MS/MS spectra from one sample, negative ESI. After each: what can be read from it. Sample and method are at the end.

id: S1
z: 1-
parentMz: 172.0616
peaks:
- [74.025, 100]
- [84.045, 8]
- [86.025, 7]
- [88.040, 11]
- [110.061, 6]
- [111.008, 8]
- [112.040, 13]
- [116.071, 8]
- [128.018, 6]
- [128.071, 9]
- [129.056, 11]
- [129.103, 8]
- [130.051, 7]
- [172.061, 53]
The ion is C7H10NO4-. Class: Carboxylic acids and derivatives. tR 97 s. Collision energy 30.
Annotated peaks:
m/z 172.061 C7H10NO4- (precursor)
m/z 130.051 C5H8NO3- (loss of C2H2O)
m/z 129.056 C6H9O3- (loss of HNCO)
m/z 128.071 C6H10NO2- (loss of CO2)
m/z 116.071 C5H10NO2- (loss of C2O2)
m/z 112.040 C5H6NO2- (loss of C2H4O2)
m/z 111.008 C5H3O3- (loss of C2H7NO)
m/z 110.061 C6H8NO- (loss of CH2O3)
m/z 88.040 C3H6NO2- (loss of C4H4O2)
m/z 86.025 C3H4NO2- (loss of C4H6O2)
m/z 84.045 C4H6NO- (loss of C3H4O3)
m/z 74.025 C2H4NO2- (loss of C5H6O2)

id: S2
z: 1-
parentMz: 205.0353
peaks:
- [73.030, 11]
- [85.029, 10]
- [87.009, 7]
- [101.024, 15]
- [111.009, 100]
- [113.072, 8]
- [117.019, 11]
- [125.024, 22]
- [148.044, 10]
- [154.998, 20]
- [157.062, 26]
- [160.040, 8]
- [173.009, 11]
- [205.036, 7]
The ion is C7H9O7-. Class: Carboxylic acids and derivatives. tR 97 s. Collision energy 30.
Annotated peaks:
m/z 205.036 C7H9O7- (precursor)
m/z 173.009 C6H5O6- (loss of CH4O)
m/z 125.024 C6H5O3- (loss of CH4O4)
m/z 117.019 C4H5O4- (loss of C3H4O3)
m/z 111.009 C5H3O3- (loss of C2H6O4)
m/z 101.024 C4H5O3- (loss of C3H4O4)
m/z 87.009 C3H3O3- (loss of C4H6O4)
m/z 85.029 C4H5O2- (loss of C3H4O5)
m/z 73.030 C3H5O2- (loss of C4H4O5)

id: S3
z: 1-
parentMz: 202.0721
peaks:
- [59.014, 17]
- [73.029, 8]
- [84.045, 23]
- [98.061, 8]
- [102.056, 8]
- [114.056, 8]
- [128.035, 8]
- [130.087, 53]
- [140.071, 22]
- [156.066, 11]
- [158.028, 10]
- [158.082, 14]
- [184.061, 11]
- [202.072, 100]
The ion is C8H12NO5-. tR 98 s. Collision energy 30.
Annotated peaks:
m/z 202.072 C8H12NO5- (precursor)
m/z 184.061 C8H10NO4- (loss of H2O)
m/z 158.082 C7H12NO3- (loss of CO2)
m/z 156.066 C7H10NO3- (loss of CH2O2)
m/z 140.071 C7H10NO2- (loss of CH2O3)
m/z 130.087 C6H12NO2- (loss of C2O3)
m/z 128.035 C5H6NO3- (loss of C3H6O2)
m/z 114.056 C5H8NO2- (loss of C3H4O3)
m/z 102.056 C4H8NO2- (loss of C4H4O3)
m/z 98.061 C5H8NO- (loss of C3H4O4)
m/z 84.045 C4H6NO- (loss of C4H6O4)
m/z 73.029 C3H5O2- (loss of C5H7NO3)
m/z 59.014 C2H3O2- (loss of C6H9NO3)

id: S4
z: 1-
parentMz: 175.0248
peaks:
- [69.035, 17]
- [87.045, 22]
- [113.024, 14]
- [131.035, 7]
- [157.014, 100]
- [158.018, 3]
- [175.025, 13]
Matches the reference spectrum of Tricarballylic acid. Formula C6H8O6, ion [M-H]-, structure O=C(O)CC(CC(=O)O)C(=O)O. Belongs to Organic acids and derivatives / Carboxylic acids and derivatives. tR 98 s. Collision energy 30.
Annotated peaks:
m/z 175.025 C6H7O6- (precursor)
m/z 157.014 C6H5O5- (loss of H2O)
m/z 131.035 C5H7O4- (loss of CO2)
m/z 113.024 C5H5O3- (loss of CH2O3)
m/z 87.045 C4H7O2- (loss of C2O4)
m/z 69.035 C4H5O- (loss of C2H2O5)

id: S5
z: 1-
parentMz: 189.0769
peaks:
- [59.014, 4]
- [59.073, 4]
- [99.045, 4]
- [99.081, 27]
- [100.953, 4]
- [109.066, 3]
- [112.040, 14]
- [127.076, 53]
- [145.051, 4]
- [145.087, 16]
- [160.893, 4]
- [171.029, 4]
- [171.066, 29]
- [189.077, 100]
Ion C8H13O5-, likely [M-H]- of C8H14O5; structure open. tR 99 s. Collision energy 30.
Possible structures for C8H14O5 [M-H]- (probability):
2-hydroxyoctanedioic acid, O=C(O)CCCCCC(O)C(=O)O: 0.12
none of these: 0.88
Annotated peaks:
m/z 189.077 C8H13O5- (precursor)
m/z 171.066 C8H11O4- (loss of H2O)
m/z 145.087 C7H13O3- (loss of CO2)
m/z 145.051 C6H9O4- (loss of C2H4O)
m/z 127.076 C7H11O2- (loss of CH2O3)
m/z 109.066 C7H9O- (loss of CH4O4)
m/z 99.081 C6H11O- (loss of C2H2O4)
m/z 99.045 C5H7O2- (loss of C3H6O3)
m/z 59.014 C2H3O2- (loss of C6H10O3)

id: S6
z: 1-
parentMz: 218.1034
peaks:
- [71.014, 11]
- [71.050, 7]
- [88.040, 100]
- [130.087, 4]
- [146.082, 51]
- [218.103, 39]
[M-H]-, C9H17NO5, CC(C)(CO)C(O)C(=O)NCCC(=O)O, pantothenic acid [level 2]. (Organic oxygen compounds > Organooxygen compounds). tR 103 s. Collision energy 30.
Annotated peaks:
m/z 218.103 C9H16NO5- (precursor)
m/z 146.082 C6H12NO3- from *NC(=O)C(O)C(C)(C)CO
m/z 88.040 C3H6NO2- (loss of C6H10O3)
m/z 71.050 C4H7O- from *C(C)(C)CO
m/z 71.014 C3H3O2- (loss of C6H13NO3)

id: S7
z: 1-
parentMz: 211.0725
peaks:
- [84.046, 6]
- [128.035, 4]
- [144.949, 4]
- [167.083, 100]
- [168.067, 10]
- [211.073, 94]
Ion C9H11N2O4-, likely [M-H]- of C9H12N2O4; structure open. tR 106 s. Collision energy 30.
Annotated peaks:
m/z 211.073 C9H11N2O4- (precursor)
m/z 168.067 C8H10NO3- (loss of HNCO)
m/z 167.083 C8H11N2O2- (loss of CO2)
m/z 128.035 C5H6NO3- (loss of C4H5NO)
m/z 84.046 C4H6NO- (loss of C5H5NO3)

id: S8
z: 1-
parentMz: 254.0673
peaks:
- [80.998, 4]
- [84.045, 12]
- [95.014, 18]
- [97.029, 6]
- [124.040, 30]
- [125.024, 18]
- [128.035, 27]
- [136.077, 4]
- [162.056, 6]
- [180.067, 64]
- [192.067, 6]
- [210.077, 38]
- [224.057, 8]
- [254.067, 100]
The ion is C11H12NO6-. Class: Carboxylic acids and derivatives. tR 111 s. Collision energy 30.
Annotated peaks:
m/z 254.067 C11H12NO6- (precursor)
m/z 224.057 C10H10NO5- (loss of CH2O)
m/z 210.077 C10H12NO4- (loss of CO2)
m/z 192.067 C10H10NO3- (loss of CH2O3)
m/z 180.067 C9H10NO3- (loss of C2H2O3)
m/z 162.056 C9H8NO2- (loss of C2H4O4)
m/z 136.077 C8H10NO- (loss of C3H2O5)
m/z 128.035 C5H6NO3- (loss of C6H6O3)
m/z 125.024 C6H5O3- (loss of C5H7NO3)
m/z 124.040 C6H6NO2- (loss of C5H6O4)
m/z 97.029 C5H5O2- (loss of C6H7NO4)
m/z 95.014 C5H3O2- (loss of C6H9NO4)
m/z 84.045 C4H6NO- (loss of C7H6O5)
m/z 80.998 C4HO2- (loss of C7H11NO4)

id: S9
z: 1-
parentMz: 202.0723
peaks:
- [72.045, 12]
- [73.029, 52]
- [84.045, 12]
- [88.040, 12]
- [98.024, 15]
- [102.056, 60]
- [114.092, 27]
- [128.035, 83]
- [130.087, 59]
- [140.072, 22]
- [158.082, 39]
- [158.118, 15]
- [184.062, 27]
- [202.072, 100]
The ion is C8H12NO5-. Class: Carboxylic acids and derivatives. tR 113 s. Collision energy 30.
Annotated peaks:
m/z 202.072 C8H12NO5- (precursor)
m/z 184.062 C8H10NO4- (loss of H2O)
m/z 158.082 C7H12NO3- (loss of CO2)
m/z 140.072 C7H10NO2- (loss of CH2O3)
m/z 130.087 C6H12NO2- (loss of C2O3)
m/z 128.035 C5H6NO3- (loss of C3H6O2)
m/z 114.092 C6H12NO- (loss of C2O4)
m/z 102.056 C4H8NO2- (loss of C4H4O3)
m/z 98.024 C4H4NO2- (loss of C4H8O3)
m/z 88.040 C3H6NO2- (loss of C5H6O3)
m/z 84.045 C4H6NO- (loss of C4H6O4)
m/z 73.029 C3H5O2- (loss of C5H7NO3)
m/z 72.045 C3H6NO- (loss of C5H6O4)

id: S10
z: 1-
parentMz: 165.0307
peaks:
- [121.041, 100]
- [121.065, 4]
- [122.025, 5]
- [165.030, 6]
Ion C7H5N2O3-, likely [M-H]- of C7H6N2O3; structure open. tR 115 s. Collision energy 30.
Annotated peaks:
m/z 165.030 C7H5N2O3- (precursor)
m/z 122.025 C6H4NO2- (loss of HNCO)
m/z 121.041 C6H5N2O- (loss of CO2)

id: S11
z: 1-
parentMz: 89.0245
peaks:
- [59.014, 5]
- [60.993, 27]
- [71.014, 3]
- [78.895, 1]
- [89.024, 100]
Ion C3H5O3-, likely [M-H]- of C3H6O3; structure open. tR 116 s. Collision energy 30.
Possible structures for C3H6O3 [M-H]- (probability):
Lactic acid, CC(O)C(=O)O: 0.18
Dihydroxyacetone, O=C(CO)CO: 0.14
oxetane-2,2-diol, OC1(O)CCO1: 0.09
3-hydroxypropionic acid, O=C(O)CCO: 0.07
prop-2-ene-1,1,1-triol, C=CC(O)(O)O: 0.06
none of these: 0.46
Annotated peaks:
m/z 89.024 C3H5O3- (precursor)
m/z 71.014 C3H3O2- (loss of H2O)
m/z 60.993 CHO3- (loss of C2H4)
m/z 59.014 C2H3O2- (loss of CH2O)

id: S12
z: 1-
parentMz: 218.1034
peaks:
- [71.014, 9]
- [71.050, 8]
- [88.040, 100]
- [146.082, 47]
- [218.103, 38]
[M-H]-, C9H17NO5, CC(C)(CO)C(O)C(=O)NCCC(=O)O, pantothenic acid [level 2]. (Organic oxygen compounds > Organooxygen compounds). tR 118 s. Collision energy 30.
Annotated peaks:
m/z 218.103 C9H16NO5- (precursor)
m/z 146.082 C6H12NO3- from *NC(=O)C(O)C(C)(C)CO
m/z 88.040 C3H6NO2- (loss of C6H10O3)
m/z 71.050 C4H7O- from *C(C)(C)CO
m/z 71.014 C3H3O2- (loss of C6H13NO3)

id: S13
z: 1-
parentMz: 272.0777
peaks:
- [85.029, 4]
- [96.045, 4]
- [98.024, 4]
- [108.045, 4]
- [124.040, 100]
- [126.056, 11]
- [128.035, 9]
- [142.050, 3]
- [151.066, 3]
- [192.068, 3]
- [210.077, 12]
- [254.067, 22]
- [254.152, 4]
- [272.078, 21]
The ion is C11H14NO7-. Class: Carboxylic acids and derivatives. tR 119 s. Collision energy 30.
Annotated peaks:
m/z 272.078 C11H14NO7- (precursor)
m/z 254.067 C11H12NO6- (loss of H2O)
m/z 210.077 C10H12NO4- (loss of CH2O3)
m/z 128.035 C5H6NO3- (loss of C6H8O4)
m/z 126.056 C6H8NO2- (loss of C5H6O5)
m/z 124.040 C6H6NO2- (loss of C5H8O5)
m/z 98.024 C4H4NO2- (loss of C7H10O5)
m/z 96.045 C5H6NO- (loss of C6H8O6)
m/z 85.029 C4H5O2- (loss of C7H9NO5)

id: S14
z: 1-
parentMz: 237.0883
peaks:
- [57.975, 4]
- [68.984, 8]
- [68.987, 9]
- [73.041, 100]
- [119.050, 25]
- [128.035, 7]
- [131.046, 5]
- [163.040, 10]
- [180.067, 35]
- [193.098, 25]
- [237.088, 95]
Putatively Gly-Tyr (C11H14N2O4, [M-H]-): NCC(=O)NC(Cc1ccc(O)cc1)C(=O)O Regioisomers cannot be ruled out by MS2. Compound class: Carboxylic acids and derivatives. tR 126 s. Collision energy 30.
Annotated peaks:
m/z 237.088 C11H13N2O4- (precursor)
m/z 193.098 C10H13N2O2- (loss of CO2)
m/z 180.067 C9H10NO3- from *NC(Cc1ccc(O)cc1)C(=O)O
m/z 163.040 C9H7O3- from *C(Cc1ccc(O)cc1)C(=O)O
m/z 131.046 C4H7N2O3- from *C(NC(=O)CN)C(=O)O
m/z 119.050 C8H7O- (loss of C3H6N2O3)
m/z 73.041 C2H5N2O- (loss of C9H8O3)

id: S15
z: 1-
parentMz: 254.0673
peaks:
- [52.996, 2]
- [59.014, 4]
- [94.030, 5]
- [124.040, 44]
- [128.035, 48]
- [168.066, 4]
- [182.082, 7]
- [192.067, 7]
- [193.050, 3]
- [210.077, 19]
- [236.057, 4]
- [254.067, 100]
Ion C11H12NO6-, likely [M-H]- of C11H13NO6; structure open. Class: Carboxylic acids and derivatives. tR 127 s. Collision energy 30.
Possible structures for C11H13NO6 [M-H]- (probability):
2-[(2-methylfuran-3-carbonyl)amino]pentanedioic acid, Cc1occc1C(=O)NC(CCC(=O)O)C(=O)O: 0.38
2-[(5-methylfuran-3-carbonyl)amino]pentanedioic acid, Cc1cc(C(=O)NC(CCC(=O)O)C(=O)O)co1: 0.11
2-[(5-methylfuran-2-carbonyl)amino]pentanedioic acid, Cc1ccc(C(=O)NC(CCC(=O)O)C(=O)O)o1: 0.06
none of these: 0.45
Annotated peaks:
m/z 254.067 C11H12NO6- (precursor)
m/z 236.057 C11H10NO5- (loss of H2O)
m/z 210.077 C10H12NO4- (loss of CO2)
m/z 193.050 C10H9O4- (loss of CH3NO2)
m/z 192.067 C10H10NO3- (loss of CH2O3)
m/z 182.082 C9H12NO3- (loss of C2O3)
m/z 168.066 C8H10NO3- (loss of C3H2O3)
m/z 128.035 C5H6NO3- (loss of C6H6O3)
m/z 124.040 C6H6NO2- (loss of C5H6O4)
m/z 94.030 C5H4NO- (loss of C6H8O5)
m/z 59.014 C2H3O2- (loss of C9H9NO4)

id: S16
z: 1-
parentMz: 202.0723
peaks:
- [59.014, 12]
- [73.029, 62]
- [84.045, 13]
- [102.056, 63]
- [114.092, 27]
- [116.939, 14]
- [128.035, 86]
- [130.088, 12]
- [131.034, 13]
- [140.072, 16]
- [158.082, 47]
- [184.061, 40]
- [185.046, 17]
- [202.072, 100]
The ion is C8H12NO5-. Class: Carboxylic acids and derivatives. tR 129 s. Collision energy 30.
Annotated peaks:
m/z 202.072 C8H12NO5- (precursor)
m/z 185.046 C8H9O5- (loss of NH3)
m/z 184.061 C8H10NO4- (loss of H2O)
m/z 158.082 C7H12NO3- (loss of CO2)
m/z 140.072 C7H10NO2- (loss of CH2O3)
m/z 131.034 C5H7O4- (loss of C3H5NO)
m/z 130.088 C6H12NO2- (loss of C2O3)
m/z 128.035 C5H6NO3- (loss of C3H6O2)
m/z 114.092 C6H12NO- (loss of C2O4)
m/z 102.056 C4H8NO2- (loss of C4H4O3)
m/z 84.045 C4H6NO- (loss of C4H6O4)
m/z 73.029 C3H5O2- (loss of C5H7NO3)
m/z 59.014 C2H3O2- (loss of C6H9NO3)

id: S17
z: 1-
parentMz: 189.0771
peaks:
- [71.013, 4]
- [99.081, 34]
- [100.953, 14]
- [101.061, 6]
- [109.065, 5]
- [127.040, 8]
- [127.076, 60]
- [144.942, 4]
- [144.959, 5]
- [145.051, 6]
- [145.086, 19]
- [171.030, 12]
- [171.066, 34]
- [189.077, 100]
The ion is C8H13O5-. tR 131 s. Collision energy 30.
Annotated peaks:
m/z 189.077 C8H13O5- (precursor)
m/z 171.066 C8H11O4- (loss of H2O)
m/z 145.086 C7H13O3- (loss of CO2)
m/z 145.051 C6H9O4- (loss of C2H4O)
m/z 127.076 C7H11O2- (loss of CH2O3)
m/z 127.040 C6H7O3- (loss of C2H6O2)
m/z 109.065 C7H9O- (loss of CH4O4)
m/z 101.061 C5H9O2- (loss of C3H4O3)
m/z 99.081 C6H11O- (loss of C2H2O4)
m/z 71.013 C3H3O2- (loss of C5H10O3)

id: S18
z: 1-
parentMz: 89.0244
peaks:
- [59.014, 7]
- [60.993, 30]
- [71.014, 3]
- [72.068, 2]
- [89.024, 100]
Ion C3H5O3-, likely [M-H]- of C3H6O3; structure open. tR 131 s. Collision energy 30.
Possible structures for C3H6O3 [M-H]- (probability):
Lactic acid, CC(O)C(=O)O: 0.18
Dihydroxyacetone, O=C(CO)CO: 0.14
oxetane-2,2-diol, OC1(O)CCO1: 0.09
3-hydroxypropionic acid, O=C(O)CCO: 0.07
prop-2-ene-1,1,1-triol, C=CC(O)(O)O: 0.06
none of these: 0.46
Annotated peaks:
m/z 89.024 C3H5O3- (precursor)
m/z 71.014 C3H3O2- (loss of H2O)
m/z 60.993 CHO3- (loss of C2H4)
m/z 59.014 C2H3O2- (loss of CH2O)

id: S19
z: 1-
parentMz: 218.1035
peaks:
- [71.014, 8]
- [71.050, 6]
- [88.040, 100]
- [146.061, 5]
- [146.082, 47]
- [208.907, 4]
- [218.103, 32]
C9H17NO5, seen as [M-H]-; assigned to pantothenic acid, CC(C)(CO)C(O)C(=O)NCCC(=O)O. Class: Organooxygen compounds. tR 134 s. Collision energy 30.
Possible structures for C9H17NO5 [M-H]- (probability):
pantothenic acid, CC(C)(CO)C(O)C(=O)NCCC(=O)O: 0.97
none of these: 0.03
Annotated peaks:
m/z 218.103 C9H16NO5- (precursor)
m/z 146.082 C6H12NO3- from *NC(=O)C(O)C(C)(C)CO
m/z 146.061 C9H8NO- (loss of H8O4)
m/z 88.040 C3H6NO2- (loss of C6H10O3)
m/z 71.050 C4H7O- from *C(C)(C)CO
m/z 71.014 C3H3O2- (loss of C6H13NO3)

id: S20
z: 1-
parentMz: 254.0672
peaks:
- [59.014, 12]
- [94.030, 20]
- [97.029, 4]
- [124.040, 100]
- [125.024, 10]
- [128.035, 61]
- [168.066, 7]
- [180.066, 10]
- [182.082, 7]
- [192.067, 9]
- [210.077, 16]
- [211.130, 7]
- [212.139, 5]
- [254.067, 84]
Ion C11H12NO6-, likely [M-H]- of C11H13NO6; structure open. Class: Carboxylic acids and derivatives. tR 142 s. Collision energy 30.
Possible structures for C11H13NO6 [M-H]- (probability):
2-[(2-methylfuran-3-carbonyl)amino]pentanedioic acid, Cc1occc1C(=O)NC(CCC(=O)O)C(=O)O: 0.38
2-[(5-methylfuran-3-carbonyl)amino]pentanedioic acid, Cc1cc(C(=O)NC(CCC(=O)O)C(=O)O)co1: 0.11
2-[(5-methylfuran-2-carbonyl)amino]pentanedioic acid, Cc1ccc(C(=O)NC(CCC(=O)O)C(=O)O)o1: 0.06
none of these: 0.45
Annotated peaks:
m/z 254.067 C11H12NO6- (precursor)
m/z 210.077 C10H12NO4- (loss of CO2)
m/z 192.067 C10H10NO3- (loss of CH2O3)
m/z 182.082 C9H12NO3- (loss of C2O3)
m/z 180.066 C9H10NO3- (loss of C2H2O3)
m/z 168.066 C8H10NO3- (loss of C3H2O3)
m/z 128.035 C5H6NO3- (loss of C6H6O3)
m/z 125.024 C6H5O3- (loss of C5H7NO3)
m/z 124.040 C6H6NO2- (loss of C5H6O4)
m/z 97.029 C5H5O2- (loss of C6H7NO4)
m/z 94.030 C5H4NO- (loss of C6H8O5)
m/z 59.014 C2H3O2- (loss of C9H9NO4)

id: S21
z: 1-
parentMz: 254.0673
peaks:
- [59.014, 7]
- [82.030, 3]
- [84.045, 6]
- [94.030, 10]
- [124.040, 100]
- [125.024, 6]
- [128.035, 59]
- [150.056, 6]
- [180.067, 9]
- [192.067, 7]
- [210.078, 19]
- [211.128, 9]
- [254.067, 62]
Ion C11H12NO6-, likely [M-H]- of C11H13NO6; structure open. Class: Carboxylic acids and derivatives. tR 158 s. Collision energy 30.
Possible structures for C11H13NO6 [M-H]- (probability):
2-[(2-methylfuran-3-carbonyl)amino]pentanedioic acid, Cc1occc1C(=O)NC(CCC(=O)O)C(=O)O: 0.38
2-[(5-methylfuran-3-carbonyl)amino]pentanedioic acid, Cc1cc(C(=O)NC(CCC(=O)O)C(=O)O)co1: 0.11
2-[(5-methylfuran-2-carbonyl)amino]pentanedioic acid, Cc1ccc(C(=O)NC(CCC(=O)O)C(=O)O)o1: 0.06
none of these: 0.45
Annotated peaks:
m/z 254.067 C11H12NO6- (precursor)
m/z 210.078 C10H12NO4- (loss of CO2)
m/z 192.067 C10H10NO3- (loss of CH2O3)
m/z 180.067 C9H10NO3- (loss of C2H2O3)
m/z 150.056 C8H8NO2- (loss of C3H4O4)
m/z 128.035 C5H6NO3- (loss of C6H6O3)
m/z 125.024 C6H5O3- (loss of C5H7NO3)
m/z 124.040 C6H6NO2- (loss of C5H6O4)
m/z 94.030 C5H4NO- (loss of C6H8O5)
m/z 84.045 C4H6NO- (loss of C7H6O5)
m/z 59.014 C2H3O2- (loss of C9H9NO4)

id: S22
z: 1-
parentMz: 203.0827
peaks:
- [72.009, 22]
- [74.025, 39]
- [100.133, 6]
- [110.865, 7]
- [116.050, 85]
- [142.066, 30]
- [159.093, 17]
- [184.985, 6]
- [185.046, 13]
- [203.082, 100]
C11H12N2O2, seen as [M-H]-. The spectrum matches Tryptophan, NC(Cc1c[nH]c2ccccc12)C(=O)O (MSI level 2). (Indoles and derivatives). tR 166 s. Collision energy 30.
Annotated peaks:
m/z 203.082 C11H11N2O2- (precursor)
m/z 159.093 C10H11N2- (loss of CO2)
m/z 142.066 C10H8N- (loss of CH3NO2)
m/z 116.050 C8H6N- from *c1c[nH]c2ccccc12
m/z 74.025 C2H4NO2- glycinate
m/z 72.009 C2H2NO2- (loss of C9H9N)

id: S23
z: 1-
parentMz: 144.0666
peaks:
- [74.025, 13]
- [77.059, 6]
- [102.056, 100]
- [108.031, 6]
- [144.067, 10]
Ion C6H10NO3-, likely [M-H]- of C6H11NO3; structure open. tR 167 s. Collision energy 30.
Possible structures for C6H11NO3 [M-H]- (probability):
4-acetamidobutanoate, CC(=O)NCCCC(=O)O: 0.19
2-[acetyl(ethyl)amino]acetic acid, CCN(CC(=O)O)C(C)=O (in silico): 0.07
2-acetamidobutanoic acid, CCC(NC(C)=O)C(=O)O: 0.06
none of these: 0.68
Annotated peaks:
m/z 144.067 C6H10NO3- (precursor)
m/z 102.056 C4H8NO2- (loss of C2H2O)
m/z 74.025 C2H4NO2- (loss of C4H6O)

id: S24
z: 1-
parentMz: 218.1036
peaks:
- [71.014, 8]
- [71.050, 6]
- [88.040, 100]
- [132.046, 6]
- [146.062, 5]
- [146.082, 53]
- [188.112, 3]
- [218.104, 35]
C9H17NO5, seen as [M-H]-. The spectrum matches pantothenic acid, CC(C)(CO)C(O)C(=O)NCCC(=O)O (MSI level 2). Belongs to Organooxygen compounds. tR 171 s. Collision energy 30.
Annotated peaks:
m/z 218.104 C9H16NO5- (precursor)
m/z 146.082 C6H12NO3- from *NC(=O)C(O)C(C)(C)CO
m/z 88.040 C3H6NO2- (loss of C6H10O3)
m/z 71.050 C4H7O- from *C(C)(C)CO
m/z 71.014 C3H3O2- (loss of C6H13NO3)

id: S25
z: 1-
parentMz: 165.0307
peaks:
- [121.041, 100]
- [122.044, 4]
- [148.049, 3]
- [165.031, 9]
Ion C7H5N2O3-, likely [M-H]- of C7H6N2O3; structure open. Class: Pyridines and derivatives. tR 176 s. Collision energy 30.
Annotated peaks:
m/z 165.031 C7H5N2O3- (precursor)
m/z 121.041 C6H5N2O- (loss of CO2)

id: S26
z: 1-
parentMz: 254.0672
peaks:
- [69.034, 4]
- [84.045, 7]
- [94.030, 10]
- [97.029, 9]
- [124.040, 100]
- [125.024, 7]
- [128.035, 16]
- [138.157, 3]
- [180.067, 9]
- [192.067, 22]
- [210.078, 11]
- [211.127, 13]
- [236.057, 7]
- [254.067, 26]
Ion C11H12NO6-, likely [M-H]- of C11H13NO6; structure open. Class: Carboxylic acids and derivatives. tR 177 s. Collision energy 30.
Possible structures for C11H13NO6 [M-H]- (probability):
2-[(2-methylfuran-3-carbonyl)amino]pentanedioic acid, Cc1occc1C(=O)NC(CCC(=O)O)C(=O)O: 0.38
2-[(5-methylfuran-3-carbonyl)amino]pentanedioic acid, Cc1cc(C(=O)NC(CCC(=O)O)C(=O)O)co1: 0.11
2-[(5-methylfuran-2-carbonyl)amino]pentanedioic acid, Cc1ccc(C(=O)NC(CCC(=O)O)C(=O)O)o1: 0.06
none of these: 0.45
Annotated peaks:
m/z 254.067 C11H12NO6- (precursor)
m/z 210.078 C10H12NO4- (loss of CO2)
m/z 192.067 C10H10NO3- (loss of CH2O3)
m/z 180.067 C9H10NO3- (loss of C2H2O3)
m/z 128.035 C5H6NO3- (loss of C6H6O3)
m/z 125.024 C6H5O3- (loss of C5H7NO3)
m/z 124.040 C6H6NO2- (loss of C5H6O4)
m/z 97.029 C5H5O2- (loss of C6H7NO4)
m/z 94.030 C5H4NO- (loss of C6H8O5)
m/z 84.045 C4H6NO- (loss of C7H6O5)
m/z 69.034 C4H5O- (loss of C7H7NO5)

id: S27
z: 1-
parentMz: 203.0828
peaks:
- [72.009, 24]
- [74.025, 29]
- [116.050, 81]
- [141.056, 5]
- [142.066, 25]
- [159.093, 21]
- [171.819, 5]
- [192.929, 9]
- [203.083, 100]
C11H12N2O2, seen as [M-H]-. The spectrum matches Tryptophan, NC(Cc1c[nH]c2ccccc12)C(=O)O (MSI level 2). Belongs to Organoheterocyclic compounds > Indoles and derivatives. tR 182 s. Collision energy 30.
Annotated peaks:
m/z 203.083 C11H11N2O2- (precursor)
m/z 159.093 C10H11N2- (loss of CO2)
m/z 142.066 C10H8N- (loss of CH3NO2)
m/z 116.050 C8H6N- from *c1c[nH]c2ccccc12
m/z 74.025 C2H4NO2- glycinate
m/z 72.009 C2H2NO2- (loss of C9H9N)

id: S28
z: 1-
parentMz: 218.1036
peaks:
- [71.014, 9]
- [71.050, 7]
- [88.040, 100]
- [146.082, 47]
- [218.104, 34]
[M-H]-, C9H17NO5, CC(C)(CO)C(O)C(=O)NCCC(=O)O, pantothenic acid [level 2]. Compound class: Organic oxygen compounds / Organooxygen compounds. tR 186 s. Collision energy 30.
Annotated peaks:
m/z 218.104 C9H16NO5- (precursor)
m/z 146.082 C6H12NO3- from *NC(=O)C(O)C(C)(C)CO
m/z 88.040 C3H6NO2- (loss of C6H10O3)
m/z 71.050 C4H7O- from *C(C)(C)CO
m/z 71.014 C3H3O2- (loss of C6H13NO3)

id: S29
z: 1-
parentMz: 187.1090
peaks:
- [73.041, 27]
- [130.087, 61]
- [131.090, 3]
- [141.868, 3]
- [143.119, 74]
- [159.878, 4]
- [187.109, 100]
The ion is C8H15N2O3-. Class: Carboxylic acids and derivatives. tR 190 s. Collision energy 30.
Annotated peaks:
m/z 187.109 C8H15N2O3- (precursor)
m/z 143.119 C7H15N2O- (loss of CO2)
m/z 130.087 C6H12NO2- (loss of C2H3NO)
m/z 73.041 C2H5N2O- (loss of C6H10O2)

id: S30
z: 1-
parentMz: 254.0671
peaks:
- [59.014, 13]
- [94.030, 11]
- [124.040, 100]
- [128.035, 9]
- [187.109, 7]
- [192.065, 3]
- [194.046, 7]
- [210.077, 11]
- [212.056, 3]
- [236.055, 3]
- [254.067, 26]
Ion C11H12NO6-, likely [M-H]- of C11H13NO6; structure open. tR 193 s. Collision energy 30.
Possible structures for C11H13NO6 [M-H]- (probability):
O=Cc1ccc(CO)n1C(CCC(=O)O)C(=O)O (in silico): 0.19
2-(3-hydroxy-2-methyl-4-oxo-1-pyridinyl)pentanedioic acid, Cc1c(O)c(=O)ccn1C(CCC(=O)O)C(=O)O: 0.03
none of these: 0.78
Annotated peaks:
m/z 254.067 C11H12NO6- (precursor)
m/z 210.077 C10H12NO4- (loss of CO2)
m/z 194.046 C9H8NO4- (loss of C2H4O2)
m/z 128.035 C5H6NO3- (loss of C6H6O3)
m/z 124.040 C6H6NO2- (loss of C5H6O4)
m/z 94.030 C5H4NO- (loss of C6H8O5)
m/z 59.014 C2H3O2- (loss of C9H9NO4)

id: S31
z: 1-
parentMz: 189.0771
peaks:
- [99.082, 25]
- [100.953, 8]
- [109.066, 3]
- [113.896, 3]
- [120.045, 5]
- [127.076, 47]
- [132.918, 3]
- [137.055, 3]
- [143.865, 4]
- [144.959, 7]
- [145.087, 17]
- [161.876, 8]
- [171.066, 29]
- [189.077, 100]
Ion C8H13O5-, likely [M-H]- of C8H14O5; structure open. tR 197 s. Collision energy 30.
Possible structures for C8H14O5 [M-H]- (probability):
2-hydroxyoctanedioic acid, O=C(O)CCCCCC(O)C(=O)O: 0.12
none of these: 0.88
Annotated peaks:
m/z 189.077 C8H13O5- (precursor)
m/z 171.066 C8H11O4- (loss of H2O)
m/z 145.087 C7H13O3- (loss of CO2)
m/z 127.076 C7H11O2- (loss of CH2O3)
m/z 109.066 C7H9O- (loss of CH4O4)
m/z 99.082 C6H11O- (loss of C2H2O4)

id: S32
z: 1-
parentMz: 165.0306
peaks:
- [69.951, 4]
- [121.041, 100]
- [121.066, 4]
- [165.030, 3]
Ion C7H5N2O3-, likely [M-H]- of C7H6N2O3; structure open. tR 207 s. Collision energy 30.
Annotated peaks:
m/z 165.030 C7H5N2O3- (precursor)
m/z 121.041 C6H5N2O- (loss of CO2)

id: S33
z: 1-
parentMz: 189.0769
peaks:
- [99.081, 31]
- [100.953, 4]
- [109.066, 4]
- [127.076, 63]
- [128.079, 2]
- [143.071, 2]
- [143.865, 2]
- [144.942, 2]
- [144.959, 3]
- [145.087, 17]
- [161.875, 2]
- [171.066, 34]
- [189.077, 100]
Ion C8H13O5-, likely [M-H]- of C8H14O5; structure open. tR 212 s. Collision energy 30.
Possible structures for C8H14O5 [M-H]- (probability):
2-hydroxyoctanedioic acid, O=C(O)CCCCCC(O)C(=O)O: 0.12
none of these: 0.88
Annotated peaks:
m/z 189.077 C8H13O5- (precursor)
m/z 171.066 C8H11O4- (loss of H2O)
m/z 145.087 C7H13O3- (loss of CO2)
m/z 127.076 C7H11O2- (loss of CH2O3)
m/z 109.066 C7H9O- (loss of CH4O4)
m/z 99.081 C6H11O- (loss of C2H2O4)

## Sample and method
Acquired on: Thermo Scientific Q Exactive Plus
Accession: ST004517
